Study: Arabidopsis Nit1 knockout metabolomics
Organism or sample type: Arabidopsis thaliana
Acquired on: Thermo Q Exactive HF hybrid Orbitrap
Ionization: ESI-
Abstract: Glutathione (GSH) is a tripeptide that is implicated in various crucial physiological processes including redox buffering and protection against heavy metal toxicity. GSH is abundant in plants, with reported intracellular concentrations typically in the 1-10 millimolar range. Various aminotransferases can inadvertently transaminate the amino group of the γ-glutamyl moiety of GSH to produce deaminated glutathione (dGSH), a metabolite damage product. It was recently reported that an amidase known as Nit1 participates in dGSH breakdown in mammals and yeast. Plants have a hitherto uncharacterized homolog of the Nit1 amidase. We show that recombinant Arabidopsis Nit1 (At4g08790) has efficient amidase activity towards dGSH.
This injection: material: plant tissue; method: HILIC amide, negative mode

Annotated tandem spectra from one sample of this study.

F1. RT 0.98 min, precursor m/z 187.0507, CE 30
large (above 30% of base peak) at m/z 159.0555 [C9H7N2O- (CO lost)].
medium (10-30%) at m/z 187.0506 [C10H7N2O2- (precursor)].
small (below 10%) at m/z 61.9873 65.9973 66.0086 117.0447 125.0961 126.0995 141.0446 141.8672 143.0607 159.0871 159.8780.
Result: Tentative composition C10H7N2O2-. (p = 0.73)

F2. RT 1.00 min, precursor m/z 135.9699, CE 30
large (above 30% of base peak) at m/z 135.9700 [C2H2NO4S- (precursor)].
medium (10-30%) at m/z 80.9639 [HO3S- (C2HNO lost)].
small (below 10%) at m/z 55.0289 61.9871 79.9561 105.9593 [CNO3S- (CH2O lost)].
Result: The ion is C2H2NO4S-. (p = 0.99)

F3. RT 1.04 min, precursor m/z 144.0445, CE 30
large (above 30% of base peak) at m/z 144.0445 [C9H6NO- (precursor)].
small (below 10%) at m/z 116.0495 [C8H6N- (CO lost)] 126.0339.
Result: Likely formula C9H7NO ([M-H]-, ion C9H6NO-). (p = 0.99).
Ranked candidates for C9H7NO [M-H]-: Indole-3-carboxaldehyde, O=Cc1c[nH]c2ccccc12 (0.32); none of these (0.68)

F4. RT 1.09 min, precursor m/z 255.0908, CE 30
large (above 30% of base peak) at m/z 95.9511 138.9696 [C2H3O5S- (C7H16O lost)].
medium (10-30%) at m/z 80.9639 [HO3S- (C9H18O3 lost)] 255.0905 [C9H19O6S- (precursor)].
small (below 10%) at m/z 79.9561 96.9588 [HO4S- (C9H18O2 lost)] 122.9747 [C2H3O4S- (C7H16O2 lost)] 123.9827 167.0011 [C4H7O5S- (C5H12O lost)] 215.8983.
Result: C9H19O6S- fits the precursor and fragments; [M-H]- of C9H20O6S. Structure not assigned.

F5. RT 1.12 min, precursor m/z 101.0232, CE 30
large (above 30% of base peak) at m/z 59.0125 [C2H3O2- (C2H2O lost)] 73.0283 [C3H5O2- (CO lost)] 101.0231 [C4H5O3- (precursor)].
medium (10-30%) at m/z 71.0125 [C3H3O2- (CH2O lost)].
small (below 10%) at m/z 66.9362.
Result: The ion is C4H5O3-. (p = 0.91)

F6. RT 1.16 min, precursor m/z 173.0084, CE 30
large (above 30% of base peak) at m/z 59.0125 [C2H3O2- (C4H2O4 lost)] 117.0182 [C4H5O4- (C2O2 lost)].
medium (10-30%) at m/z 71.0126 [C3H3O2- (C3H2O4 lost)] 72.9918 [C2HO3- (C4H4O3 lost)] 89.0232 [C3H5O3- (C3O3 lost)].
small (below 10%) at m/z 99.0077 [C4H3O3- (C2H2O3 lost)] 111.0802 112.9867 115.0024 128.8772.
Result: Tentative composition C6H5O6-. This ion alone may not settle the call. (p = 0.80)

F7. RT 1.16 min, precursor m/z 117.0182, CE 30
large (above 30% of base peak) at m/z 59.0125 [C2H3O2- (C2H2O2 lost)].
medium (10-30%) at m/z 99.9247.
small (below 10%) at m/z 58.0045 71.0124 [C3H3O2- (CH2O2 lost)] 72.9918 [C2HO3- (C2H4O lost)] 73.0281 89.0232 89.9075 117.0184 [C4H5O4- (precursor)].
Result: The ion is C4H5O4-. (p = 0.91)

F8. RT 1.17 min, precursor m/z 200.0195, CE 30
large (above 30% of base peak) at m/z 72.9918 [C2HO3- (C5H5NO3 lost)] 99.0076 [C4H3O3- (C3H3NO3 lost)] 117.0182 [C4H5O4- (C3HNO2 lost)].
medium (10-30%) at m/z 59.0125 [C2H3O2- (C5H3NO4 lost)] 115.0026 [C4H3O4- (C3H3NO2 lost)] 162.8383 164.8354.
small (below 10%) at m/z 71.0126 [C3H3O2- (C4H3NO4 lost)] 82.0286 84.0079 89.0232.
Result: Best formula C7H7NO6 as [M-H]-; not identified further.

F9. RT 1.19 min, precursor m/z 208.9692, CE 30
large (above 30% of base peak) at m/z 80.9639 [HO3S- (C4H4N2OS lost)] 83.9901 [C3H2NS- (CH3NO4S lost)] 126.9961 [C4H3N2OS- (H2O3S lost)].
medium (10-30%) at m/z 208.9695 [C4H5N2O4S2- (precursor)].
small (below 10%) at m/z 80.9156 99.9851 102.0007 [C3H4NOS- (CHNO3S lost)] 129.0116 [C4H5N2OS- (SO3 lost)] 165.0918.
Result: The ion is C4H5N2O4S2-. (p = 0.95)

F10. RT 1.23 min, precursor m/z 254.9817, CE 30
large (above 30% of base peak) at m/z 126.9039 175.0240 [C6H7O6- (SO3 lost)].
medium (10-30%) at m/z 115.0026 [C4H3O4- (C2H4O5S lost)] 254.9818 [C6H7O9S- (precursor)].
small (below 10%) at m/z 59.0126 71.0126 [C3H3O2- (C3H4O7S lost)] 87.0076 96.9590 99.0076 111.0076 112.9869 173.0091 175.0598.
Result: Likely formula C6H8O9S ([M-H]-, ion C6H7O9S-). (p = 0.99).
Ranked candidates for C6H8O9S [M-H]-: ascorbic acid 2-sulfate, O=C1OC(C(O)CO)C(O)=C1OS(=O)(=O)O (0.25); Ascorbic acid 3-sulfate, O=C1OC(C(O)CO)C(OS(=O)(=O)O)=C1O (0.12); none of these (0.63)

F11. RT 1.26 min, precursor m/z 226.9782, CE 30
large (above 30% of base peak) at m/z 68.9944 [CF3- (C3HF3O4 lost)] 112.9844 [C2F3O2- (C2HF3O2 lost)].
medium (10-30%) at m/z 139.1119.
small (below 10%) at m/z 99.9245 126.9038 180.8306.
Result: The ion is C4HF6O4-. (p = 0.96)

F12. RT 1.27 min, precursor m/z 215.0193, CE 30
large (above 30% of base peak) at m/z 111.0076 [C5H3O3- (C3H4O4 lost)].
medium (10-30%) at m/z 83.0126 [C4H3O2- (C4H4O5 lost)] 187.0245 [C7H7O6- (CO lost)].
small (below 10%) at m/z 55.0176 [C3H3O- (C5H4O6 lost)] 59.0126 65.0384 [C5H5- (C3H2O7 lost)] 67.0176 69.0333 71.0126 [C3H3O2- (C5H4O5 lost)] 81.0332 [C5H5O- (C3H2O6 lost)] 83.0490 95.0125 97.0284 99.0076 109.0284 113.0232 [C5H5O3- (C3H2O4 lost)] 122.8931 127.0026 [C5H3O4- (C3H4O3 lost)] 141.0182 153.1277 154.9978 186.8970 197.1175.
Result: Likely formula C8H8O7 ([M-H]-, ion C8H7O7-). (p = 0.86)
